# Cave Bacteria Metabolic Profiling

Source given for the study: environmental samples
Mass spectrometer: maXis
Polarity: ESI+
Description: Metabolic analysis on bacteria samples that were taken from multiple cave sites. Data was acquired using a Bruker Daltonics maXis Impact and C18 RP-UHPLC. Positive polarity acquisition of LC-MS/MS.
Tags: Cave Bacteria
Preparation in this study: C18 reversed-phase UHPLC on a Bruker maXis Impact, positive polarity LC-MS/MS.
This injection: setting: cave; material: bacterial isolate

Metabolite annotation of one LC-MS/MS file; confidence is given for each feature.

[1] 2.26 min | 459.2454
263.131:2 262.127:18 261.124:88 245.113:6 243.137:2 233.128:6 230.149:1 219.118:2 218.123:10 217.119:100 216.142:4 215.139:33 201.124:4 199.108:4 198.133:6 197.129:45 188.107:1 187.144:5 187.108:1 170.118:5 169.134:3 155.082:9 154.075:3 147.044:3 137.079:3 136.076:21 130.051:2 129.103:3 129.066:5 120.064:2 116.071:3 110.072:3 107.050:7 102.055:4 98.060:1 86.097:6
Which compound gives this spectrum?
Ion C20H35N4O8+, likely [M+H]+ of C20H34N4O8; structure open.
Possible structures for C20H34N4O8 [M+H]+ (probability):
- CCC(C)C(NC(=O)C(N)CCC(=O)O)C(=O)N1CCCC1C(=O)NC(C(=O)O)C(C)O (in silico), p=0.09
- CC(C)CC(NC(=O)C(N)CCC(=O)O)C(=O)N1CCCC1C(=O)NC(C(=O)O)C(C)O (in silico), p=0.06
- other, p=0.85
Peak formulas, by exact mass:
- 245.113 C10H17N2O5+
- 233.128 C13H17N2O2+
- 217.119 C9H17N2O4+
- 215.139 C10H19N2O3+
- 197.129 C10H17N2O2+
- 187.144 C9H19N2O2+
- 170.118 C9H16NO2+
- 155.082 C7H11N2O2+
- 136.076 C8H10NO+
- 129.066 C5H9N2O2+
- 107.050 C7H7O+
- 102.055 C4H8NO2+
- 86.097 C5H12N+

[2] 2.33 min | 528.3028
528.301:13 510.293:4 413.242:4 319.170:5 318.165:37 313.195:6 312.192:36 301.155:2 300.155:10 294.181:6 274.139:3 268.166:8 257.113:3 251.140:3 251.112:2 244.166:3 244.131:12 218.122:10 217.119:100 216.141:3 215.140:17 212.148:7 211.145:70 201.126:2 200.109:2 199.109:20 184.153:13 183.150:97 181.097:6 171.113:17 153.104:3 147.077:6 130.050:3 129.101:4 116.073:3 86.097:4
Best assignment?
Ion C24H42N5O8+, likely [M+H]+ of C24H41N5O8; structure open.
Possible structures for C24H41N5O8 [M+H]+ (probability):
- CC(C)CC(NC(=O)C1CCCN1)C(=O)NC(C(=O)N1CCCC1C(=O)NC(C(=O)O)C(C)O)C(C)O (in silico), p=0.13
- CCC(C)C(NC(=O)C1CCCN1)C(=O)NC(C(=O)N1CCCC1C(=O)NC(C(=O)O)C(C)O)C(C)O (in silico), p=0.05
- other, p=0.82
Peak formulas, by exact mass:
- 528.301 C24H42N5O8+ precursor
- 510.293 C24H40N5O7+ (H2O lost)
- 312.192 C15H26N3O4+
- 300.155 C13H22N3O5+
- 268.166 C13H22N3O3+
- 217.119 C9H17N2O4+
- 215.140 C10H19N2O3+
- 211.145 C11H19N2O2+
- 199.109 C9H15N2O3+
- 183.150 C10H19N2O+
- 181.097 C9H13N2O2+
- 171.113 C8H15N2O2+
- 147.077 C5H11N2O3+

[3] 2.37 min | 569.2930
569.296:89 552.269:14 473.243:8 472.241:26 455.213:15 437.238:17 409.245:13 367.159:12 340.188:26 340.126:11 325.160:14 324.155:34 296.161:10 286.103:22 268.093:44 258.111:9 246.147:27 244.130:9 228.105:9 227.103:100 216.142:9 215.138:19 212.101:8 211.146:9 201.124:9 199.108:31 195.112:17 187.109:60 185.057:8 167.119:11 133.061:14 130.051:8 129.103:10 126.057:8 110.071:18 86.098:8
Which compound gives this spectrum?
Ion C25H41N6O9+, likely [M+H]+ of C25H40N6O9; structure open.
Possible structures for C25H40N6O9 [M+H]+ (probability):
- CCC(C)C(NC(=O)C(CCC(=O)O)NC(=O)C1CCCN1C(=O)C1CCCN1)C(=O)NC(CC(N)=O)C(=O)O, p=0.18
- CC(C)CC(NC(=O)C(CCC(=O)O)NC(=O)C1CCCN1C(=O)C1CCCN1)C(=O)NC(CC(N)=O)C(=O)O (in silico), p=0.04
- other, p=0.78
Peak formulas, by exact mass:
- 569.296 C25H41N6O9+ precursor
- 552.269 C25H38N5O9+ (NH3 lost)
- 472.241 C20H34N5O8+ (C5H7NO lost)
- 455.213 C20H31N4O8+
- 340.126 C13H18N5O6+
- 296.161 C14H22N3O4+
- 286.103 C11H16N3O6+
- 268.093 C11H14N3O5+
- 244.130 C10H18N3O4+
- 215.138 C10H19N2O3+
- 211.146 C11H19N2O2+
- 201.124 C9H17N2O3+
- 199.108 C9H15N2O3+
- 195.112 C10H15N2O2+
- 187.109 C8H15N2O3+
- 167.119 C9H15N2O+
- 133.061 C4H9N2O3+
- 130.051 C5H8NO3+
- 129.103 C6H13N2O+
- 126.057 C6H8NO2+
- 110.071 C5H8N3+
- 86.098 C5H12N+

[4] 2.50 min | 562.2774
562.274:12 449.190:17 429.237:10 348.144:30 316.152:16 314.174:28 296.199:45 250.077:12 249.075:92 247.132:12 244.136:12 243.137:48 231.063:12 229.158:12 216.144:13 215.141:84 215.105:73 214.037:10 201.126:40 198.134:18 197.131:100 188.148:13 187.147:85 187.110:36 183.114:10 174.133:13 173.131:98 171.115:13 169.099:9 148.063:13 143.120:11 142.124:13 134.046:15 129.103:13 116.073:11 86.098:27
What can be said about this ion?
Ion C23H40N5O11+, likely [M+H]+ of C23H39N5O11; structure open.
Peak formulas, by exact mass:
- 562.274 C23H40N5O11+ precursor
- 348.144 C13H22N3O8+
- 316.152 C13H22N3O6+
- 314.174 C14H24N3O5+
- 247.132 C15H19O3+
- 244.136 C15H18NO2+
- 229.158 C16H21O+
- 197.131 C15H17+
- 187.147 C14H19+
- 183.114 C9H15N2O2+
- 173.131 C13H17+
- 171.115 C13H15+
- 169.099 C8H13N2O2+
- 148.063 C6H6N5+
- 142.124 C8H16NO+
- 129.103 C6H13N2O+
- 86.098 C5H12N+

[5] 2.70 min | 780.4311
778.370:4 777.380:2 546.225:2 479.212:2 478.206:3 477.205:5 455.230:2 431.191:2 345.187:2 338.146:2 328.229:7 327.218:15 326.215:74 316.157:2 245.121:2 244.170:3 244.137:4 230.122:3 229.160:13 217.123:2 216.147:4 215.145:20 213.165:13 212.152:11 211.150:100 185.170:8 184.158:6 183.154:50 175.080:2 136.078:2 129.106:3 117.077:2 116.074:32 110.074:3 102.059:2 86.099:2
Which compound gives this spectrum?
Unassigned.

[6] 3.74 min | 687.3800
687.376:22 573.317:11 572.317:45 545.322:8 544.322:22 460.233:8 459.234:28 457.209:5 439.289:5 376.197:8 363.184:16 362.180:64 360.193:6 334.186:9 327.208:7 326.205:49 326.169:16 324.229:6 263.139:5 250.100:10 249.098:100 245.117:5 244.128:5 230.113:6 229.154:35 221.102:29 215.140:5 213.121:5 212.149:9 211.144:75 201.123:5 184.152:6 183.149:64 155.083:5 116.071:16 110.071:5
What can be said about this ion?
Ion C33H51N8O8+, likely [M+H]+ of C33H50N8O8; structure open.
Possible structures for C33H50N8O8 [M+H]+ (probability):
- CC(C)CC(NC(=O)C1CCCN1C(=O)C(CC(C)C)NC(=O)C(Cc1cnc[nH]1)NC(=O)C1CCC(=O)N1)C(=O)N1CCCC1C(=O)O (in silico), p=0.07
- CCC(C)C(NC(=O)C1CCCN1C(=O)C(CC(C)C)NC(=O)C(Cc1cnc[nH]1)NC(=O)C1CCC(=O)N1)C(=O)N1CCCC1C(=O)O (in silico), p=0.05
- other, p=0.88
Peak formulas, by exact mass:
- 687.376 C33H51N8O8+ precursor
- 215.140 C10H19N2O3+
- 201.123 C9H17N2O3+
- 183.149 C10H19N2O+
- 155.083 C7H11N2O2+
- 116.071 C5H10NO2+
- 110.071 C5H8N3+

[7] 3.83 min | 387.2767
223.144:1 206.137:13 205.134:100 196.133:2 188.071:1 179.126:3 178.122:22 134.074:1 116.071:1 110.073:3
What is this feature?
Composition C20H36N4NaO2+; not identified further.
Peak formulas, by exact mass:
- 205.134 C12H17N2O+

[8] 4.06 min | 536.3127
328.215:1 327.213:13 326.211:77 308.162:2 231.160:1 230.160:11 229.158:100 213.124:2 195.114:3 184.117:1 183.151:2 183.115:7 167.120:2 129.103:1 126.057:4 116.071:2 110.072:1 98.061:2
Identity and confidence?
Ion C26H42N5O7+, likely [M+H]+ of C26H41N5O7; structure open.
Possible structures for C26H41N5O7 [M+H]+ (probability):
- CCC(C)C(NC(=O)C1CCCN1C(=O)C1CCCN1C(=O)C(NC(=O)C1CCC(=O)N1)C(C)C)C(=O)O (in silico), p=0.10
- CC(C)CC(NC(=O)C1CCCN1C(=O)C1CCCN1C(=O)C(NC(=O)C1CCC(=O)N1)C(C)C)C(=O)O (in silico), p=0.06
- other, p=0.84

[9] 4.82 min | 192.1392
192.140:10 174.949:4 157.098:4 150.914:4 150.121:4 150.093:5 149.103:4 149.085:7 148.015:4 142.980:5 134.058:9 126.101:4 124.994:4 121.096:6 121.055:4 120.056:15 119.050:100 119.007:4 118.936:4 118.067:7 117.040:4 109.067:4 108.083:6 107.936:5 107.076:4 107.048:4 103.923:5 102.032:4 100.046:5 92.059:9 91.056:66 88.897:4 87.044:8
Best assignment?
Composition C12H18NO+; not identified further. Class: Benzene and substituted derivatives.
Peak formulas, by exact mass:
- 192.140 C12H18NO+ precursor
- 150.093 C9H12NO+ (C3H6 lost)
- 119.050 C8H7O+ (C4H11N lost)
- 118.067 C8H8N+ (C4H10O lost)
- 109.067 C7H9O+ (C5H9N lost)
- 108.083 C7H10N+ (C5H8O lost)
- 107.048 C7H7O+ (C5H11N lost)
- 102.032 C7H4N+ (C5H14O lost)
- 91.056 C7H7+

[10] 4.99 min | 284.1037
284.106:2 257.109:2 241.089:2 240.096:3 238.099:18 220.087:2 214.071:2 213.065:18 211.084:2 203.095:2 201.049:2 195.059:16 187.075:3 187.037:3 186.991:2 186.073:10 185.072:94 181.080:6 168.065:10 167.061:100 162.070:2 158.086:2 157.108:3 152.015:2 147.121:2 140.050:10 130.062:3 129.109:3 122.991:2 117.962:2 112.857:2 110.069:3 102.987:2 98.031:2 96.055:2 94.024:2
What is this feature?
Ion C15H14N3O3+, likely [M+H]+ of C15H13N3O3; structure open.
Possible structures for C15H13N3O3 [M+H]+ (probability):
- 2-(9H-pyrido[3,4-b]indole-3-carbonylamino)propanoic acid, CC(NC(=O)c1cc2c(cn1)[nH]c1ccccc12)C(=O)O, p=0.51
- CC(NC(=O)c1nccc2c1[nH]c1ccccc12)C(=O)O (in silico), p=0.08
- other, p=0.41
Peak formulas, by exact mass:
- 284.106 C15H14N3O3+ precursor
- 238.099 C14H12N3O+ (CH2O2 lost)
- 213.065 C12H9N2O2+ (C3H5NO lost)
- 185.072 C11H9N2O+ (C4H5NO2 lost)
- 167.061 C11H7N2+
- 140.050 C10H6N+

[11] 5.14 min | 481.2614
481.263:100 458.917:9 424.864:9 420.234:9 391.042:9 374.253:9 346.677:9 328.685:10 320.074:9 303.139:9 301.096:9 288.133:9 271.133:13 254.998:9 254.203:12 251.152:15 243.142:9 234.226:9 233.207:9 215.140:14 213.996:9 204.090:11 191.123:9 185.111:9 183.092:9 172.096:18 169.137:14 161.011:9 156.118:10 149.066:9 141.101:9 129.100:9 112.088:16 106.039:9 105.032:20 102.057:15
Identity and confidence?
No confident match or formula.

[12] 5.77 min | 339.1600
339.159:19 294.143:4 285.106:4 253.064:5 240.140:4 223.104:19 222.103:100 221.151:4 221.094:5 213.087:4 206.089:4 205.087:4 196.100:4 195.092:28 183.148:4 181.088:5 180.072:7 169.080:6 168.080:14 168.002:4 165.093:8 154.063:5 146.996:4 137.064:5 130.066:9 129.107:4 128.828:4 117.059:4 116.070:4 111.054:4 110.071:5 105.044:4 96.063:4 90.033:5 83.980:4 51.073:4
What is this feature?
Ion C22H19N4+, likely [M+H]+ of C22H18N4; structure open.
Possible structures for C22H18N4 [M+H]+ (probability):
- 2,5-bis(3-indolylmethyl)pyrazine, c1ccc2c(Cc3cnc(Cc4c[nH]c5ccccc45)cn3)c[nH]c2c1, p=0.45
- other, p=0.55
Peak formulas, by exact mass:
- 339.159 C22H19N4+ precursor
- 222.103 C14H12N3+
- 195.092 C13H11N2+
- 168.080 C12H10N+
- 130.066 C9H8N+
- 110.071 C5H8N3+
- 105.044 C6H5N2+
- 90.033 C6H4N+

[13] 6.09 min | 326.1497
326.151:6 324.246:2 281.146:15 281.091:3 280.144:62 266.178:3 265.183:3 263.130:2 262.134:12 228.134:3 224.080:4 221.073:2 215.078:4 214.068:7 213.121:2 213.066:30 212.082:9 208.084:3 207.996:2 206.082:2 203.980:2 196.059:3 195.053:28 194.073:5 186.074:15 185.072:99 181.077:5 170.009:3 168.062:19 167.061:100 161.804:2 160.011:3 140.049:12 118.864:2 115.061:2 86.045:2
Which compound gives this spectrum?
Ion C18H20N3O3+, likely [M+H]+ of C18H19N3O3; structure open.
Possible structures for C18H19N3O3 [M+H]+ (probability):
- CCC(C)C(NC(=O)c1cc2c(cn1)[nH]c1ccccc12)C(=O)O, p=0.12
- CCC(C)C(NC(=O)c1nccc2c1[nH]c1ccccc12)C(=O)O (in silico), p=0.09
- CC(C)CC(NC(=O)c1cc2c(cn1)[nH]c1ccccc12)C(=O)O, p=0.05
- other, p=0.74
Peak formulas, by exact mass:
- 326.151 C18H20N3O3+ precursor
- 280.144 C17H18N3O+ (CH2O2 lost)
- 262.134 C17H16N3+ (CH2O2 + H2O lost)
- 224.080 C13H10N3O+
- 213.066 C12H9N2O2+
- 212.082 C12H10N3O+
- 195.053 C12H7N2O+
- 185.072 C11H9N2O+
- 181.077 C12H9N2+
- 167.061 C11H7N2+
- 140.049 C10H6N+

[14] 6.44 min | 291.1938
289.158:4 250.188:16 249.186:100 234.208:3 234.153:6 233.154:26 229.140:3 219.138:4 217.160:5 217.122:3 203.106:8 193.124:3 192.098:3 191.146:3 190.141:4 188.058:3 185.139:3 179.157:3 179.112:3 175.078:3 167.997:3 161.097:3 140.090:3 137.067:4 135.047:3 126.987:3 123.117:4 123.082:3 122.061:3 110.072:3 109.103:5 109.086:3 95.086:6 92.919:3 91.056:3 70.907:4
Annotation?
Composition C18H27O3+; not identified further.
Possible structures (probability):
- COC(=O)CC(O)c1cc(C(C)(C)C)c(O)c(C(C)(C)C)c1 as [M+H-H2O]+, p=0.08
- 1-(3,5-ditert-butyl-4-hydroxyphenyl)butane-1,3-dione, CC(=O)CC(=O)c1cc(C(C)(C)C)c(O)c(C(C)(C)C)c1 as [M+H]+, p=0.05
- other, p=0.87
Peak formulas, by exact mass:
- 249.186 C16H25O2+ (C2H2O lost)
- 233.154 C15H21O2+ (C3H6O lost)
- 217.160 C15H21O+ (C3H6O2 lost)
- 203.106 C13H15O2+ (C5H12O lost)
- 109.103 C8H13+
- 95.086 C7H11+

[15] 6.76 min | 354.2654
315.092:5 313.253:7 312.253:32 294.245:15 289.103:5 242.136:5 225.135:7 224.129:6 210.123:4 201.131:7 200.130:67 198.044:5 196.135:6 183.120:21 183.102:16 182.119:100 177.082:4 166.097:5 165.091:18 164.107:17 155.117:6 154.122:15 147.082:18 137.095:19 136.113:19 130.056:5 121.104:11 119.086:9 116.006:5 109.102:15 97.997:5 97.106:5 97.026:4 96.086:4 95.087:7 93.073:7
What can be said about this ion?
Composition C20H36NO4+; not identified further.
Peak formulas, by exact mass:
- 312.253 C18H34NO3+ (C2H2O lost)
- 294.245 C18H32NO2+ (C2H4O2 lost)
- 224.129 C12H18NO3+
- 200.130 C10H18NO3+
- 196.135 C11H18NO2+
- 183.102 C10H15O3+
- 182.119 C10H16NO2+
- 165.091 C10H13O2+
- 164.107 C10H14NO+
- 154.122 C9H16NO+
- 147.082 C10H11O+
- 137.095 C9H13O+
- 136.113 C9H14N+
- 119.086 C9H11+
- 109.102 C8H13+
- 95.087 C7H11+
